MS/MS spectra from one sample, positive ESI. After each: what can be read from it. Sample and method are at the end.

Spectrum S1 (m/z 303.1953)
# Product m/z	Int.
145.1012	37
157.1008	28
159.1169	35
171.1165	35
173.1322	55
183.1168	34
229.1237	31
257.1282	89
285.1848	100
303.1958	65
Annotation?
Composition C19H27O3+; not identified further. Confidence 1.00. Eluted at 484 s.
Possible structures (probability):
  C=C(C)C=CC=C(C)C=CC1=C(C(=O)O)CC(O)CC1(C)C as [M+H]+, p=6%
  CC(C=CC1=C(C)CCCC1(C)O)=CC=CC(C)=CC(=O)O as [M+H]+, p=4%
  Monacolin J, CC1C=C2C=CC(C)C(CCC3CC(O)CC(=O)O3)C2C(O)C1 as [M+H-H2O]+, p=4%
  other, p=86%
Annotated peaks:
  145.1012: C11H13+
  157.1008: C12H13+
  159.1169: C12H15+
  171.1165: C13H15+
  173.1322: C13H17+
  183.1168: C14H15+
  229.1237: C15H17O2+ loss of C4H10O
  285.1848: C19H25O2+ loss of H2O
  303.1958: C19H27O3+ (precursor)

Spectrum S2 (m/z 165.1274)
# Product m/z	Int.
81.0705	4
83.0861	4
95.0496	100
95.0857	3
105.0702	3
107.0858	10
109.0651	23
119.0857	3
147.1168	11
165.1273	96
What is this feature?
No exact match. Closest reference: Cashmeran, CC1C(C)(C)C2=C(C(=O)CCC2)C1(C)C ([M+H]+ 207.1743), shifted by -42.0470 (-C3H6). Likely C11H16O, observed as [M+H]+. The scaffold is a hypothesis. Eluted at 486 s.
Annotated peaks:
  81.0705: C6H9+ loss of C5H8O
  95.0496: C6H7O+ loss of C5H10
  95.0857: C7H11+ loss of C4H6O
  105.0702: C8H9+ loss of C3H8O
  107.0858: C8H11+ loss of C3H6O
  109.0651: C7H9O+ loss of C4H8
  119.0857: C9H11+ loss of C2H6O
  147.1168: C11H15+ loss of H2O
  165.1273: C11H17O+ (precursor)

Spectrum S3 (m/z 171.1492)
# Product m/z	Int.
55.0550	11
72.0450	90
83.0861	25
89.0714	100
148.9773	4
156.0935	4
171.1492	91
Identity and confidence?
Likely formula C9H18N2O ([M+H]+, ion C9H19N2O+). Confidence 0.90. Eluted at 486 s.
Possible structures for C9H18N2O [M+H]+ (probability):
  3-Cyclohexyl-1,1-dimethylurea, CN(C)C(=O)NC1CCCCC1, p=28%
  other, p=72%
Annotated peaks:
  55.0550: C4H7+
  72.0450: C3H6NO+ loss of C6H13N
  83.0861: C6H11+ loss of C3H8N2O
  89.0714: C3H9N2O+ loss of C6H10
  171.1492: C9H19N2O+ (precursor)

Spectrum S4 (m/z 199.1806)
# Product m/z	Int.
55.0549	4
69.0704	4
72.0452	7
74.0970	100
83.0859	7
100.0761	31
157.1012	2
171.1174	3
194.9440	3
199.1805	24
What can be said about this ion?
Likely formula C11H22N2O ([M+H]+, ion C11H23N2O+). Class: Organic carbonic acids and derivatives. Confidence 0.96. Eluted at 488 s.
Possible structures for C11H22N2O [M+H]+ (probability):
  3-cyclohexyl-1,1-diethylurea, CCN(CC)C(=O)NC1CCCCC1, p=20%
  other, p=80%
Annotated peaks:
  72.0452: C3H6NO+
  74.0970: C4H12N+
  83.0859: C6H11+
  100.0761: C5H10NO+ loss of C6H13N
  199.1805: C11H23N2O+ (precursor)

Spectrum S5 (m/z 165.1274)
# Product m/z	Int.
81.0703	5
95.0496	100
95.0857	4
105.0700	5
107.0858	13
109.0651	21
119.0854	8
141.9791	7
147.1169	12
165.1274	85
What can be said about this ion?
Composition C11H17O+; not identified further. Confidence 1.00. Eluted at 491 s.
Annotated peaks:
  81.0703: C6H9+ loss of C5H8O
  95.0496: C6H7O+ loss of C5H10
  95.0857: C7H11+ loss of C4H6O
  105.0700: C8H9+ loss of C3H8O
  107.0858: C8H11+ loss of C3H6O
  109.0651: C7H9O+ loss of C4H8
  119.0854: C9H11+ loss of C2H6O
  147.1169: C11H15+ loss of H2O
  165.1274: C11H17O+ (precursor)

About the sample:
Species: Synechococcus elongatus PCC 7942
MS platform: Q Exactive HF
Extract: solid phase extraction
Setting: shaking flask culture
Material: culture supernatant
Title: Non-targeted metabolomics with extracts of 20 cyanobacterial strains - contribution to microbeMASST
Tags: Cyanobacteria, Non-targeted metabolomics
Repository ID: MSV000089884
